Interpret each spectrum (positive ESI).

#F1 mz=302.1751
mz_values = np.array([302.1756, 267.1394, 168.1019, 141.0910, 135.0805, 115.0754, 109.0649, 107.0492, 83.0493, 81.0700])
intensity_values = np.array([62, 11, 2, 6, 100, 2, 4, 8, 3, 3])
Ion formula C18H24NO3+; adduct and structure open. Class: Benzene and substituted derivatives. (p = 1.00). Retention time: 5.6 min.
Assigned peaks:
  m/z 302.1756 C18H24NO3+ precursor
  m/z 141.0910 C8H13O2+ (loss of C10H11NO)
  m/z 135.0805 C9H11O+ (loss of C9H13NO2)
  m/z 109.0649 C7H9O+ (loss of C11H15NO2)
  m/z 107.0492 C7H7O+ (loss of C11H17NO2)

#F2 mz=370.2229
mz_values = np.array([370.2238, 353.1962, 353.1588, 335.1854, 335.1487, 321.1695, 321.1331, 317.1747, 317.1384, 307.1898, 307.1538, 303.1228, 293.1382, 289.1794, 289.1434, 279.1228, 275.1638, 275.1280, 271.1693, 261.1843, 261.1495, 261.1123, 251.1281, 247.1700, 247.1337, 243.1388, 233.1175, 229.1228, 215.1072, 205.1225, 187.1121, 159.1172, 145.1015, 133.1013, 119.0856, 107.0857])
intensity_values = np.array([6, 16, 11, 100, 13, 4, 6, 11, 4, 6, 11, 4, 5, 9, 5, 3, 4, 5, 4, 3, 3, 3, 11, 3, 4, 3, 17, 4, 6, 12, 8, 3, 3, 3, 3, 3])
Likely formula C19H28O6 ([M+NH4]+, ion C19H32NO6+). (p = 0.98). Retention time: 7.3 min.
Assigned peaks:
  m/z 370.2238 C19H32NO6+ precursor
  m/z 353.1962 C19H29O6+ (loss of NH3)
  m/z 335.1854 C19H27O5+ (loss of H2O + NH3)
  m/z 317.1747 C19H25O4+ (loss of 2 H2O + NH3)
  m/z 307.1898 C18H27O4+ (loss of CH5NO2)
  m/z 307.1538 C17H23O5+ (loss of C2H9NO)
  m/z 293.1382 C16H21O5+ (loss of C3H11NO)
  m/z 289.1794 C18H25O3+ (loss of CH7NO3)
  m/z 289.1434 C17H21O4+ (loss of C2H11NO2)
  m/z 275.1638 C17H23O3+ (loss of C2H9NO3)
  m/z 275.1280 C16H19O4+ (loss of C3H13NO2)
  m/z 271.1693 C18H23O2+ (loss of CH9NO4)
  m/z 251.1281 C14H19O4+ (loss of C5H13NO2)
  m/z 205.1225 C13H17O2+ (loss of C6H15NO4)
  m/z 187.1121 C13H15O+ (loss of C6H17NO5)

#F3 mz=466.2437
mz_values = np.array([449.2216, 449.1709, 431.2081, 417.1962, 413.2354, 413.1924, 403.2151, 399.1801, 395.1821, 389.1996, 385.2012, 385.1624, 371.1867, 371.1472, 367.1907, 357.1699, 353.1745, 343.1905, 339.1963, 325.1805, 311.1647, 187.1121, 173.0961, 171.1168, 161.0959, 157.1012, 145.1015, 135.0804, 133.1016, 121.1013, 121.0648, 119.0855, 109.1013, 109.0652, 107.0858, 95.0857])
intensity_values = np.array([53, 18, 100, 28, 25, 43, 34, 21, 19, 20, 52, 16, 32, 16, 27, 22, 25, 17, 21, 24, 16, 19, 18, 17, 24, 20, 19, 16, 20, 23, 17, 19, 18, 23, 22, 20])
Likely formula C24H32O8 ([M+NH4]+, ion C24H36NO8+). (p = 0.95). Retention time: 7.6 min.
Assigned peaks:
  m/z 431.2081 C24H31O7+ (loss of H2O + NH3)
  m/z 399.1801 C23H27O6+ (loss of CH9NO2)
  m/z 385.2012 C23H29O5+ (loss of CH7NO3)
  m/z 371.1867 C22H27O5+ (loss of C2H9NO3)
  m/z 367.1907 C23H27O4+ (loss of CH9NO4)
  m/z 357.1699 C21H25O5+ (loss of C3H11NO3)
  m/z 353.1745 C22H25O4+ (loss of C2H11NO4)
  m/z 343.1905 C21H27O4+ (loss of C3H9NO4)
  m/z 339.1963 C22H27O3+ (loss of C2H9NO5)
  m/z 325.1805 C21H25O3+ (loss of C3H11NO5)
  m/z 187.1121 C13H15O+
  m/z 173.0961 C12H13O+
  m/z 171.1168 C13H15+
  m/z 161.0959 C11H13O+
  m/z 157.1012 C12H13+
  m/z 145.1015 C11H13+
  m/z 135.0804 C9H11O+
  m/z 133.1016 C10H13+
  m/z 121.1013 C9H13+
  m/z 121.0648 C8H9O+
  m/z 119.0855 C9H11+
  m/z 109.1013 C8H13+
  m/z 109.0652 C7H9O+
  m/z 107.0858 C8H11+
  m/z 95.0857 C7H11+

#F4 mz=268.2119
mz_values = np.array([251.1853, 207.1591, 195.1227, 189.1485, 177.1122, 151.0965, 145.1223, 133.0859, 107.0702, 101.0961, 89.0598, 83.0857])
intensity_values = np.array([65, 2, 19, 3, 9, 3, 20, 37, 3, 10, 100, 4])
Best structure, with high confidence: Tetraethyleneglycol monobutyl ether, CCCCOCCOCCOCCOCCO (C12H26O5, [M+NH4]+). Class: Organooxygen compounds. (p = 0.92). Retention time: 5.5 min.
Assigned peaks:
  m/z 251.1853 C12H27O5+ (loss of NH3)
  m/z 195.1227 C8H19O5+ (*OCCOCCOCCOCCO)
  m/z 145.1223 C8H17O2+ (*CCOCCOCCCC)
  m/z 133.0859 C6H13O3+ (*CCOCCOCCO)
  m/z 101.0961 C6H13O+ (*CCOCCCC)
  m/z 89.0598 C4H9O2+ (*CCOCCO)
  m/z 83.0857 C6H11+ (loss of C6H19NO5)
Candidates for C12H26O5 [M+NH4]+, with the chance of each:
  Tetraethyleneglycol monobutyl ether, CCCCOCCOCCOCCOCCO 0.92
  other 0.08

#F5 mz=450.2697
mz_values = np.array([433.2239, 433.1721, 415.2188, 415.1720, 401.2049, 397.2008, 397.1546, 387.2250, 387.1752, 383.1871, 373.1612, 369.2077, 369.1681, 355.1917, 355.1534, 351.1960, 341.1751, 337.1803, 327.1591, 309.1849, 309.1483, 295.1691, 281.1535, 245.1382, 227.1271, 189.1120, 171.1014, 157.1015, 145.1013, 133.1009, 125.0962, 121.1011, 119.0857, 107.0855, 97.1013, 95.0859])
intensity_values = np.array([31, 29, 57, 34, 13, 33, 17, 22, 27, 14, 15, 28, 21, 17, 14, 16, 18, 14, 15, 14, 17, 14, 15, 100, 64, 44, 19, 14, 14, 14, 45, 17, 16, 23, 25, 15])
Ion formula C21H40NO9+; adduct and structure open. (p = 0.99). Retention time: 7.7 min.
Assigned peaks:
  m/z 387.2250 C19H33NO7+•
  m/z 245.1382 C12H21O5+
  m/z 227.1271 C12H19O4+
  m/z 189.1120 C9H17O4+
  m/z 171.1014 C9H15O3+
  m/z 157.1015 C12H13+
  m/z 145.1013 C11H13+
  m/z 133.1009 C10H13+
  m/z 125.0962 C8H13O+
  m/z 121.1011 C9H13+
  m/z 119.0857 C9H11+
  m/z 107.0855 C8H11+
  m/z 97.1013 C7H13+
  m/z 95.0859 C7H11+

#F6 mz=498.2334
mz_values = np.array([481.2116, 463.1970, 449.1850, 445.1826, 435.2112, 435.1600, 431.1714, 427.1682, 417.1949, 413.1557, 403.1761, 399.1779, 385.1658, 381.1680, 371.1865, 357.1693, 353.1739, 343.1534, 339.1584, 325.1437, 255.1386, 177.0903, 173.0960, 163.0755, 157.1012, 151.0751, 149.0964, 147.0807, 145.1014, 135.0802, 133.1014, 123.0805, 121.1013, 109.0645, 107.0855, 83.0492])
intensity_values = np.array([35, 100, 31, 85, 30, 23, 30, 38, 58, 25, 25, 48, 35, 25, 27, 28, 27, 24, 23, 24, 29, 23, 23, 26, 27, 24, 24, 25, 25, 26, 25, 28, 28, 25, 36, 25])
Ion formula C24H36NO10+; adduct and structure open. (p = 1.00). Retention time: 6.4 min.
Assigned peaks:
  m/z 463.1970 C24H31O9+ (loss of H2O + NH3)
  m/z 435.2112 C19H33NO10+•
  m/z 431.1714 C23H27O8+ (loss of CH9NO2)
  m/z 403.1761 C22H27O7+ (loss of C2H9NO3)
  m/z 385.1658 C22H25O6+ (loss of C2H11NO4)
  m/z 371.1865 C22H27O5+ (loss of C2H9NO5)
  m/z 357.1693 C21H25O5+ (loss of C3H11NO5)
  m/z 353.1739 C22H25O4+ (loss of C2H11NO6)
  m/z 339.1584 C21H23O4+ (loss of C3H13NO6)
  m/z 255.1386 C17H19O2+
  m/z 177.0903 C11H13O2+
  m/z 173.0960 C12H13O+
  m/z 163.0755 C10H11O2+
  m/z 157.1012 C12H13+
  m/z 151.0751 C9H11O2+
  m/z 149.0964 C10H13O+
  m/z 147.0807 C10H11O+
  m/z 145.1014 C11H13+
  m/z 135.0802 C9H11O+
  m/z 133.1014 C10H13+
  m/z 123.0805 C8H11O+
  m/z 121.1013 C9H13+
  m/z 109.0645 C7H9O+
  m/z 107.0855 C8H11+
  m/z 83.0492 C5H7O+

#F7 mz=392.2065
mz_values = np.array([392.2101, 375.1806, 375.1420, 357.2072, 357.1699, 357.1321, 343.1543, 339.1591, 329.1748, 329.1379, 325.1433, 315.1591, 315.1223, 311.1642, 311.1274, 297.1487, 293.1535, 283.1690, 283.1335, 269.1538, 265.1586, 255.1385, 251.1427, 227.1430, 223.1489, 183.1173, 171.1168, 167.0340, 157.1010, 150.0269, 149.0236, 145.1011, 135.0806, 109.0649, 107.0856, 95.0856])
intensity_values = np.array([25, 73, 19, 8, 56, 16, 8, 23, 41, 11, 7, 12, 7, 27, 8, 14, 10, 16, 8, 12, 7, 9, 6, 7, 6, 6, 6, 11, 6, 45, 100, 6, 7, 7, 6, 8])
Ion formula C21H30NO6+; adduct and structure open. (p = 0.91). Retention time: 7.2 min.
Assigned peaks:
  m/z 392.2101 C21H30NO6+ precursor
  m/z 375.1806 C21H27O6+ (loss of NH3)
  m/z 357.1699 C21H25O5+ (loss of H2O + NH3)
  m/z 343.1543 C20H23O5+ (loss of CH7NO)
  m/z 339.1591 C21H23O4+ (loss of 2 H2O + NH3)
  m/z 329.1748 C20H25O4+ (loss of CH5NO2)
  m/z 329.1379 C19H21O5+ (loss of C2H9NO)
  m/z 325.1433 C20H21O4+ (loss of CH9NO2)
  m/z 315.1591 C19H23O4+ (loss of C2H7NO2)
  m/z 315.1223 C18H19O5+ (loss of C3H11NO)
  m/z 311.1642 C20H23O3+ (loss of CH7NO3)
  m/z 311.1274 C19H19O4+ (loss of C2H11NO2)
  m/z 297.1487 C19H21O3+ (loss of C2H9NO3)
  m/z 293.1535 C20H21O2+ (loss of CH9NO4)
  m/z 283.1690 C19H23O2+ (loss of C2H7NO4)
  m/z 283.1335 C18H19O3+ (loss of C3H11NO3)
  m/z 269.1538 C18H21O2+ (loss of C3H9NO4)
  m/z 265.1586 C19H21O+ (loss of C2H9NO5)
  m/z 255.1385 C17H19O2+ (loss of C4H11NO4)
  m/z 251.1427 C18H19O+ (loss of C3H11NO5)
  m/z 227.1430 C16H19O+ (loss of C5H11NO5)
  m/z 223.1489 C17H19+ (loss of C4H11NO6)
  m/z 183.1173 C14H15+
  m/z 171.1168 C13H15+
  m/z 167.0340 C8H7O4+
  m/z 157.1010 C12H13+
  m/z 149.0236 C8H5O3+
  m/z 145.1011 C11H13+
  m/z 135.0806 C9H11O+
  m/z 109.0649 C7H9O+
  m/z 107.0856 C8H11+
  m/z 95.0856 C7H11+

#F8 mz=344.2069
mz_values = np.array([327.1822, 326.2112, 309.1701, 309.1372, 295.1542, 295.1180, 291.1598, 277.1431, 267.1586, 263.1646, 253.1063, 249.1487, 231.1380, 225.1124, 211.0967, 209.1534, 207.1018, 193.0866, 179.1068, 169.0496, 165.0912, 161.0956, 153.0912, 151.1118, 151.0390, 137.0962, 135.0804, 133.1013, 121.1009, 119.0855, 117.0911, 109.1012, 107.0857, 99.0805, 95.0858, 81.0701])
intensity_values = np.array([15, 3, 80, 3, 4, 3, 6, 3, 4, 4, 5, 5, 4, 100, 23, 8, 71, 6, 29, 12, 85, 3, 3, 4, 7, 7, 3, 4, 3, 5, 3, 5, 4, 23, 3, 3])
Likely formula C17H26O6 ([M+NH4]+, ion C17H30NO6+). (p = 0.99). Retention time: 7.7 min.
Assigned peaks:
  m/z 309.1701 C17H25O5+ (loss of H2O + NH3)
  m/z 295.1542 C16H23O5+ (loss of CH7NO)
  m/z 291.1598 C17H23O4+ (loss of 2 H2O + NH3)
  m/z 263.1646 C16H23O3+ (loss of CH7NO3)
  m/z 249.1487 C15H21O3+ (loss of C2H9NO3)
  m/z 225.1124 C12H17O4+ (loss of C5H13NO2)
  m/z 211.0967 C11H15O4+ (loss of C6H15NO2)
  m/z 209.1534 C13H21O2+ (loss of C4H9NO4)
  m/z 179.1068 C11H15O2+ (loss of C6H15NO4)
  m/z 169.0496 C8H9O4+ (loss of C9H21NO2)
  m/z 165.0912 C10H13O2+ (loss of C7H17NO4)
  m/z 151.0390 C8H7O3+ (loss of C9H23NO3)
  m/z 137.0962 C9H13O+
  m/z 119.0855 C9H11+
  m/z 109.1012 C8H13+
  m/z 99.0805 C6H11O+

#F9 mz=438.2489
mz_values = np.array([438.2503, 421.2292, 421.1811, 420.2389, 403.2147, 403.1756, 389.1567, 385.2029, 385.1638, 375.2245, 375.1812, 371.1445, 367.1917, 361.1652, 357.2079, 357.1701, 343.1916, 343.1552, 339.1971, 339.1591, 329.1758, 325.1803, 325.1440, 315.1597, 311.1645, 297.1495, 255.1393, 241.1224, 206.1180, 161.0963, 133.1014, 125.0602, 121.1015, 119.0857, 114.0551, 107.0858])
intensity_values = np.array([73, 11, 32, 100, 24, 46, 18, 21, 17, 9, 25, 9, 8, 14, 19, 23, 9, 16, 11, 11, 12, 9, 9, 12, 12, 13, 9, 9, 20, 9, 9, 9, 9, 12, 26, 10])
Ion formula C23H36NO7+; adduct and structure open. (p = 0.96). Retention time: 7.4 min.
Assigned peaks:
  m/z 438.2503 C23H36NO7+ precursor
  m/z 420.2389 C23H34NO6+ (loss of H2O)
  m/z 375.1812 C21H27O6+ (loss of C2H9NO)
  m/z 367.1917 C23H27O4+ (loss of H9NO3)
  m/z 361.1652 C20H25O6+ (loss of C3H11NO)
  m/z 357.1701 C21H25O5+ (loss of C2H11NO2)
  m/z 343.1916 C21H27O4+ (loss of C2H9NO3)
  m/z 343.1552 C20H23O5+ (loss of C3H13NO2)
  m/z 339.1591 C21H23O4+ (loss of C2H13NO3)
  m/z 329.1758 C20H25O4+ (loss of C3H11NO3)
  m/z 325.1803 C21H25O3+ (loss of C2H11NO4)
  m/z 325.1440 C20H21O4+ (loss of C3H15NO3)
  m/z 311.1645 C20H23O3+ (loss of C3H13NO4)
  m/z 206.1180 C12H16NO2+
  m/z 161.0963 C11H13O+
  m/z 133.1014 C10H13+
  m/z 125.0602 C7H9O2+
  m/z 121.1015 C9H13+
  m/z 119.0857 C9H11+
  m/z 107.0858 C8H11+

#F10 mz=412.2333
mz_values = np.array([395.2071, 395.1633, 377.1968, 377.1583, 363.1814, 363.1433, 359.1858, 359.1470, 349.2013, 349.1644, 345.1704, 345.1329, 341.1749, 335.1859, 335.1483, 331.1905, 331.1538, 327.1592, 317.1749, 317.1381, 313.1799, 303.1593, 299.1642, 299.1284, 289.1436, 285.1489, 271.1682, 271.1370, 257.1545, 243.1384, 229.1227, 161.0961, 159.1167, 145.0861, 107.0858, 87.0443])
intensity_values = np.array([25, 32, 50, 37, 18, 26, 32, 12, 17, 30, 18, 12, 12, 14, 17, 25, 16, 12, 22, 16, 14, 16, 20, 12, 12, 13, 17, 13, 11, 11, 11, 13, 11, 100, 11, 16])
Likely formula C21H30O7 ([M+NH4]+, ion C21H34NO7+). (p = 0.98). Retention time: 7.6 min.
Assigned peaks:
  m/z 395.2071 C21H31O7+ (loss of NH3)
  m/z 377.1968 C21H29O6+ (loss of H2O + NH3)
  m/z 363.1814 C20H27O6+ (loss of CH7NO)
  m/z 359.1858 C21H27O5+ (loss of 2 H2O + NH3)
  m/z 349.2013 C20H29O5+ (loss of CH5NO2)
  m/z 349.1644 C19H25O6+ (loss of C2H9NO)
  m/z 345.1704 C20H25O5+ (loss of CH9NO2)
  m/z 341.1749 C21H25O4+ (loss of H9NO3)
  m/z 335.1859 C19H27O5+ (loss of C2H7NO2)
  m/z 335.1483 C18H23O6+ (loss of C3H11NO)
  m/z 331.1905 C20H27O4+ (loss of CH7NO3)
  m/z 331.1538 C19H23O5+ (loss of C2H11NO2)
  m/z 327.1592 C20H23O4+ (loss of CH11NO3)
  m/z 317.1749 C19H25O4+ (loss of C2H9NO3)
  m/z 317.1381 C18H21O5+ (loss of C3H13NO2)
  m/z 313.1799 C20H25O3+ (loss of CH9NO4)
  m/z 303.1593 C18H23O4+ (loss of C3H11NO3)
  m/z 299.1642 C19H23O3+ (loss of C2H11NO4)
  m/z 299.1284 C18H19O4+ (loss of C3H15NO3)
  m/z 285.1489 C18H21O3+ (loss of C3H13NO4)
  m/z 161.0961 C11H13O+
  m/z 159.1167 C12H15+
  m/z 145.0861 C7H13O3+
  m/z 107.0858 C8H11+
  m/z 87.0443 C4H7O2+

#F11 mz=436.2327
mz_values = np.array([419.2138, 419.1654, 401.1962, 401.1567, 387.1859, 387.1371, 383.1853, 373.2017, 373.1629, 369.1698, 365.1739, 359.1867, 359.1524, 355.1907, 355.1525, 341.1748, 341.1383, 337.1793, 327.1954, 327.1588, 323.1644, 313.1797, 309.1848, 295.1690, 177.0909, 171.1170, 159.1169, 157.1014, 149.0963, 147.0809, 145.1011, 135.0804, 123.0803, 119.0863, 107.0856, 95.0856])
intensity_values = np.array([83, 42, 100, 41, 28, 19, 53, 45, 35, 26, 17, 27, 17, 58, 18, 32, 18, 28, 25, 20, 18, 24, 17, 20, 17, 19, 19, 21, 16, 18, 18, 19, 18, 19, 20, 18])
Likely formula C23H30O7 ([M+NH4]+, ion C23H34NO7+). (p = 0.93). Retention time: 7.6 min.
Assigned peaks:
  m/z 401.1962 C23H29O6+ (loss of H2O + NH3)
  m/z 383.1853 C23H27O5+ (loss of 2 H2O + NH3)
  m/z 373.2017 C22H29O5+ (loss of CH5NO2)
  m/z 369.1698 C22H25O5+ (loss of CH9NO2)
  m/z 365.1739 C23H25O4+ (loss of H9NO3)
  m/z 359.1867 C21H27O5+ (loss of C2H7NO2)
  m/z 355.1907 C22H27O4+ (loss of CH7NO3)
  m/z 341.1748 C21H25O4+ (loss of C2H9NO3)
  m/z 341.1383 C20H21O5+ (loss of C3H13NO2)
  m/z 337.1793 C22H25O3+ (loss of CH9NO4)
  m/z 327.1954 C21H27O3+ (loss of C2H7NO4)
  m/z 327.1588 C20H23O4+ (loss of C3H11NO3)
  m/z 323.1644 C21H23O3+ (loss of C2H11NO4)
  m/z 313.1797 C20H25O3+ (loss of C3H9NO4)
  m/z 309.1848 C21H25O2+ (loss of C2H9NO5)
  m/z 295.1690 C20H23O2+ (loss of C3H11NO5)
  m/z 177.0909 C11H13O2+
  m/z 171.1170 C13H15+
  m/z 159.1169 C12H15+
  m/z 157.1014 C12H13+
  m/z 149.0963 C10H13O+
  m/z 147.0809 C10H11O+
  m/z 145.1011 C11H13+
  m/z 135.0804 C9H11O+
  m/z 123.0803 C8H11O+
  m/z 119.0863 C9H11+
  m/z 107.0856 C8H11+
  m/z 95.0856 C7H11+

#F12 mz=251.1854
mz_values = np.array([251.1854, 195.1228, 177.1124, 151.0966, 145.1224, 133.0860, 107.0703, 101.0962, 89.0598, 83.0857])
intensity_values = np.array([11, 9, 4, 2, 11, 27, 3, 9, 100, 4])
Tetraethyleneglycol monobutyl ether, C12H26O5, [M+H]+, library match (level 2). SMILES CCCCOCCOCCOCCOCCO. Retention time: 5.5 min.
Assigned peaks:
  m/z 251.1854 C12H27O5+ precursor
  m/z 195.1228 C8H19O5+ (*OCCOCCOCCOCCO)
  m/z 177.1124 C8H17O4+ (*CCOCCOCCOCCO)
  m/z 151.0966 C6H15O4+ (*OCCOCCOCCO)
  m/z 145.1224 C8H17O2+ (*CCOCCOCCCC)
  m/z 133.0860 C6H13O3+ (*CCOCCOCCO)
  m/z 107.0703 C4H11O3+ (*OCCOCCO)
  m/z 101.0962 C6H13O+ (*CCOCCCC)
  m/z 89.0598 C4H9O2+ (*CCOCCO)
  m/z 83.0857 C6H11+ (loss of C6H16O5)

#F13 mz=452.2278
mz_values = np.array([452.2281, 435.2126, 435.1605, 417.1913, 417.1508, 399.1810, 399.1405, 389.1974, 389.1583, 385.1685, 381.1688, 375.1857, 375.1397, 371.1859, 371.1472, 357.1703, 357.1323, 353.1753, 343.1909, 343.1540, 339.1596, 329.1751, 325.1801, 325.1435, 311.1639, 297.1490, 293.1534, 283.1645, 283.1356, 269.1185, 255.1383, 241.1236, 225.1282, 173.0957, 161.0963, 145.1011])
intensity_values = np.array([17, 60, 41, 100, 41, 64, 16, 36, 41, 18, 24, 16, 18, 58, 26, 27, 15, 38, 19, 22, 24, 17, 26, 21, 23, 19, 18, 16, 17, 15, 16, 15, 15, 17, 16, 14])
Likely formula C23H30O8 ([M+NH4]+, ion C23H34NO8+). (p = 0.95). Retention time: 6.5 min.
Assigned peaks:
  m/z 452.2281 C23H34NO8+ precursor
  m/z 417.1913 C23H29O7+ (loss of H2O + NH3)
  m/z 399.1810 C23H27O6+ (loss of 2 H2O + NH3)
  m/z 389.1974 C22H29O6+ (loss of CH5NO2)
  m/z 381.1688 C23H25O5+ (loss of H9NO3)
  m/z 371.1859 C22H27O5+ (loss of CH7NO3)
  m/z 357.1703 C21H25O5+ (loss of C2H9NO3)
  m/z 353.1753 C22H25O4+ (loss of CH9NO4)
  m/z 343.1909 C21H27O4+ (loss of C2H7NO4)
  m/z 343.1540 C20H23O5+ (loss of C3H11NO3)
  m/z 339.1596 C21H23O4+ (loss of C2H11NO4)
  m/z 329.1751 C20H25O4+ (loss of C3H9NO4)
  m/z 325.1801 C21H25O3+ (loss of C2H9NO5)
  m/z 325.1435 C20H21O4+ (loss of C3H13NO4)
  m/z 311.1639 C20H23O3+ (loss of C3H11NO5)
  m/z 293.1534 C20H21O2+ (loss of C3H13NO6)
  m/z 255.1383 C17H19O2+ (loss of C6H15NO6)
  m/z 225.1282 C16H17O+
  m/z 173.0957 C12H13O+
  m/z 161.0963 C11H13O+
  m/z 145.1011 C11H13+

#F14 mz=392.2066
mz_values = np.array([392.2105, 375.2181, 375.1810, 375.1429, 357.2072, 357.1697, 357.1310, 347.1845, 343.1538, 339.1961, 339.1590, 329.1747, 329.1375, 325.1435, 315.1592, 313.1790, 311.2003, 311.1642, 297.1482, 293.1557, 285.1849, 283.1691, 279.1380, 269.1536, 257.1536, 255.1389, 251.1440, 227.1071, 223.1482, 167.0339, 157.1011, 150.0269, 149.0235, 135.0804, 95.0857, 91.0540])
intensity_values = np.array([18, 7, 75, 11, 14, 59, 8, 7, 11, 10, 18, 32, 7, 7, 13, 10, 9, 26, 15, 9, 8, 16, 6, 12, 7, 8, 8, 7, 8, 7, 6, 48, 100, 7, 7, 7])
Likely formula C21H26O6 ([M+NH4]+, ion C21H30NO6+). (p = 0.90). Retention time: 7.7 min.
Assigned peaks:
  m/z 392.2105 C21H30NO6+ precursor
  m/z 375.1810 C21H27O6+ (loss of NH3)
  m/z 357.1697 C21H25O5+ (loss of H2O + NH3)
  m/z 347.1845 C20H27O5+ (loss of CH3NO)
  m/z 343.1538 C20H23O5+ (loss of CH7NO)
  m/z 339.1590 C21H23O4+ (loss of 2 H2O + NH3)
  m/z 329.1747 C20H25O4+ (loss of CH5NO2)
  m/z 325.1435 C20H21O4+ (loss of CH9NO2)
  m/z 315.1592 C19H23O4+ (loss of C2H7NO2)
  m/z 311.1642 C20H23O3+ (loss of CH7NO3)
  m/z 297.1482 C19H21O3+ (loss of C2H9NO3)
  m/z 285.1849 C19H25O2+ (loss of C2H5NO4)
  m/z 283.1691 C19H23O2+ (loss of C2H7NO4)
  m/z 279.1380 C19H19O2+ (loss of C2H11NO4)
  m/z 269.1536 C18H21O2+ (loss of C3H9NO4)
  m/z 257.1536 C17H21O2+ (loss of C4H9NO4)
  m/z 255.1389 C17H19O2+ (loss of C4H11NO4)
  m/z 251.1440 C18H19O+ (loss of C3H11NO5)
  m/z 227.1071 C15H15O2+ (loss of C6H15NO4)
  m/z 223.1482 C17H19+ (loss of C4H11NO6)
  m/z 167.0339 C8H7O4+
  m/z 157.1011 C12H13+
  m/z 149.0235 C8H5O3+
  m/z 135.0804 C9H11O+
  m/z 95.0857 C7H11+
  m/z 91.0540 C7H7+

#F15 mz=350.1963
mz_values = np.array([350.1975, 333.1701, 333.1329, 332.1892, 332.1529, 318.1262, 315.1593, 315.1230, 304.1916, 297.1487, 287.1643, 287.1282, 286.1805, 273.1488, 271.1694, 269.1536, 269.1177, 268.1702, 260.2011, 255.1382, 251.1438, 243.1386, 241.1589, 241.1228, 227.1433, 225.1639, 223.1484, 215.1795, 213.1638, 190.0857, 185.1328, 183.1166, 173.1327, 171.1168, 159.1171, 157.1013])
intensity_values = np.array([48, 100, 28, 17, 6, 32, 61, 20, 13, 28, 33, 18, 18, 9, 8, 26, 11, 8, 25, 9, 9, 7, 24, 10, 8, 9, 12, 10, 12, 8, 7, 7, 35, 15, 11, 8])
Ion formula C19H28NO5+; adduct and structure open. (p = 1.00). Retention time: 6.9 min.
Assigned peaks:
  m/z 350.1975 C19H28NO5+ precursor
  m/z 333.1701 C19H25O5+ (loss of NH3)
  m/z 315.1593 C19H23O4+ (loss of H2O + NH3)
  m/z 304.1916 C18H26NO3+ (loss of CH2O2)
  m/z 297.1487 C19H21O3+ (loss of 2 H2O + NH3)
  m/z 287.1643 C18H23O3+ (loss of CH5NO2)
  m/z 287.1282 C17H19O4+ (loss of C2H9NO)
  m/z 286.1805 C18H24NO2+ (loss of CH2O2 + H2O)
  m/z 273.1488 C17H21O3+ (loss of C2H7NO2)
  m/z 271.1694 C18H23O2+ (loss of CH5NO3)
  m/z 269.1536 C18H21O2+ (loss of CH7NO3)
  m/z 269.1177 C17H17O3+ (loss of C2H11NO2)
  m/z 268.1702 C18H22NO+ (loss of CH6O4)
  m/z 260.2011 C17H26NO+ (loss of C2H2O4)
  m/z 255.1382 C17H19O2+ (loss of C2H9NO3)
  m/z 251.1438 C18H19O+ (loss of CH9NO4)
  m/z 243.1386 C16H19O2+ (loss of C3H9NO3)
  m/z 241.1589 C17H21O+ (loss of C2H7NO4)
  m/z 241.1228 C16H17O2+ (loss of C3H11NO3)
  m/z 227.1433 C16H19O+ (loss of C3H9NO4)
  m/z 225.1639 C17H21+ (loss of C2H7NO5)
  m/z 223.1484 C17H19+ (loss of C2H9NO5)
  m/z 215.1795 C16H23+ (loss of C3H5NO5)
  m/z 213.1638 C16H21+ (loss of C3H7NO5)
  m/z 190.0857 C11H12NO2+ (loss of C8H16O3)
  m/z 185.1328 C14H17+ (loss of C5H11NO5)
  m/z 183.1166 C14H15+ (loss of C5H13NO5)
  m/z 173.1327 C13H17+ (loss of C6H11NO5)
  m/z 171.1168 C13H15+ (loss of C6H13NO5)
  m/z 159.1171 C12H15+ (loss of C7H13NO5)
  m/z 157.1013 C12H13+ (loss of C7H15NO5)

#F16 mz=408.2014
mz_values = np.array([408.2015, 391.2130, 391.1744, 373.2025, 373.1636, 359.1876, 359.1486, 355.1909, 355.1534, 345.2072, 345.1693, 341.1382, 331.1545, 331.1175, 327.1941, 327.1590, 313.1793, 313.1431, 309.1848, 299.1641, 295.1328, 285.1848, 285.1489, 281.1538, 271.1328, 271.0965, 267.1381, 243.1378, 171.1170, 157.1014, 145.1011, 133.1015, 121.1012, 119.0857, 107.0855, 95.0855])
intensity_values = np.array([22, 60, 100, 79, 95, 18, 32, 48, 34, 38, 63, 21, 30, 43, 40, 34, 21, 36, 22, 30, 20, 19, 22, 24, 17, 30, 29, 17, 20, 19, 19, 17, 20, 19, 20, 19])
Likely formula C21H26O7 ([M+NH4]+, ion C21H30NO7+). (p = 0.95). Retention time: 7.7 min.
Assigned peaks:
  m/z 408.2015 C21H30NO7+ precursor
  m/z 391.1744 C21H27O7+ (loss of NH3)
  m/z 359.1486 C20H23O6+ (loss of CH7NO)
  m/z 355.1534 C21H23O5+ (loss of 2 H2O + NH3)
  m/z 345.1693 C20H25O5+ (loss of CH5NO2)
  m/z 341.1382 C20H21O5+ (loss of CH9NO2)
  m/z 331.1545 C19H23O5+ (loss of C2H7NO2)
  m/z 331.1175 C18H19O6+ (loss of C3H11NO)
  m/z 327.1590 C20H23O4+ (loss of CH7NO3)
  m/z 313.1793 C20H25O3+ (loss of CH5NO4)
  m/z 313.1431 C19H21O4+ (loss of C2H9NO3)
  m/z 299.1641 C19H23O3+ (loss of C2H7NO4)
  m/z 295.1328 C19H19O3+ (loss of C2H11NO4)
  m/z 285.1848 C19H25O2+ (loss of C2H5NO5)
  m/z 285.1489 C18H21O3+ (loss of C3H9NO4)
  m/z 281.1538 C19H21O2+ (loss of C2H9NO5)
  m/z 271.1328 C17H19O3+ (loss of C4H11NO4)
  m/z 267.1381 C18H19O2+ (loss of C3H11NO5)
  m/z 243.1378 C16H19O2+ (loss of C5H11NO5)
  m/z 171.1170 C13H15+
  m/z 157.1014 C12H13+
  m/z 145.1011 C11H13+
  m/z 133.1015 C10H13+
  m/z 121.1012 C9H13+
  m/z 119.0857 C9H11+
  m/z 107.0855 C8H11+
  m/z 95.0855 C7H11+

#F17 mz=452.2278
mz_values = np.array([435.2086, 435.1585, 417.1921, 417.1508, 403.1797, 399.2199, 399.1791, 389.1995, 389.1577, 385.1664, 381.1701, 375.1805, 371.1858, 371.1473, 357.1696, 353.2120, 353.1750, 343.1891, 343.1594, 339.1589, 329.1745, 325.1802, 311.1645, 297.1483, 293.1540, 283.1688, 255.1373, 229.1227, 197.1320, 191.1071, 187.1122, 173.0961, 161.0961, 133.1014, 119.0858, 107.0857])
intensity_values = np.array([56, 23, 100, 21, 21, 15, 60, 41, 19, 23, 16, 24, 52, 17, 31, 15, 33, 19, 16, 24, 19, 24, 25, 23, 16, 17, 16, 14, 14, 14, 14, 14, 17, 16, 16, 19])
Likely formula C23H30O8 ([M+NH4]+, ion C23H34NO8+). (p = 0.97). Retention time: 7.0 min.
Assigned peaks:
  m/z 417.1921 C23H29O7+ (loss of H2O + NH3)
  m/z 381.1701 C23H25O5+ (loss of H9NO3)
  m/z 375.1805 C21H27O6+ (loss of C2H7NO2)
  m/z 371.1858 C22H27O5+ (loss of CH7NO3)
  m/z 357.1696 C21H25O5+ (loss of C2H9NO3)
  m/z 353.1750 C22H25O4+ (loss of CH9NO4)
  m/z 339.1589 C21H23O4+ (loss of C2H11NO4)
  m/z 329.1745 C20H25O4+ (loss of C3H9NO4)
  m/z 325.1802 C21H25O3+ (loss of C2H9NO5)
  m/z 311.1645 C20H23O3+ (loss of C3H11NO5)
  m/z 293.1540 C20H21O2+ (loss of C3H13NO6)
  m/z 283.1688 C19H23O2+ (loss of C4H11NO6)
  m/z 255.1373 C17H19O2+ (loss of C6H15NO6)
  m/z 229.1227 C15H17O2+
  m/z 197.1320 C15H17+
  m/z 191.1071 C12H15O2+
  m/z 187.1122 C13H15O+
  m/z 173.0961 C12H13O+
  m/z 161.0961 C11H13O+
  m/z 133.1014 C10H13+
  m/z 119.0858 C9H11+
  m/z 107.0857 C8H11+

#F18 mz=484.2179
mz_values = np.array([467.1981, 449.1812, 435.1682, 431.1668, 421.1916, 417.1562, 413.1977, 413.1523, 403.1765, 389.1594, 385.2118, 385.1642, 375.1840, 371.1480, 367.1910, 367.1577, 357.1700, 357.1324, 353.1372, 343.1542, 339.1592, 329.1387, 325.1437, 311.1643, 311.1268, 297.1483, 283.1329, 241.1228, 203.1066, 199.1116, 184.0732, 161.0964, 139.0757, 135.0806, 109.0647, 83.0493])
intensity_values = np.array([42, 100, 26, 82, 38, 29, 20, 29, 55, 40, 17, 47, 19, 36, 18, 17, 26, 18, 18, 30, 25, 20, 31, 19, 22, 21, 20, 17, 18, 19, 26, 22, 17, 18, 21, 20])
Likely formula C23H30O10 ([M+NH4]+, ion C23H34NO10+). (p = 0.93). Retention time: 5.8 min.
Assigned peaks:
  m/z 449.1812 C23H29O9+ (loss of H2O + NH3)
  m/z 417.1562 C22H25O8+ (loss of CH9NO2)
  m/z 403.1765 C22H27O7+ (loss of CH7NO3)
  m/z 389.1594 C21H25O7+ (loss of C2H9NO3)
  m/z 385.1642 C22H25O6+ (loss of CH9NO4)
  m/z 357.1700 C21H25O5+ (loss of C2H9NO5)
  m/z 357.1324 C20H21O6+ (loss of C3H13NO4)
  m/z 343.1542 C20H23O5+ (loss of C3H11NO5)
  m/z 339.1592 C21H23O4+ (loss of C2H11NO6)
  m/z 325.1437 C20H21O4+ (loss of C3H13NO6)
  m/z 311.1643 C20H23O3+ (loss of C3H11NO7)
  m/z 241.1228 C16H17O2+
  m/z 203.1066 C13H15O2+
  m/z 199.1116 C14H15O+
  m/z 184.0732 C9H12O4+•
  m/z 161.0964 C11H13O+
  m/z 139.0757 C8H11O2+
  m/z 135.0806 C9H11O+
  m/z 109.0647 C7H9O+
  m/z 83.0493 C5H7O+

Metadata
Source given for the study: Ocean Environmental Samples
Acquired on: Q Exactive
Method: Q Exactive
Dataset: 220420 EcoHABMBARI0421 EnvMetabOrbi
Accession: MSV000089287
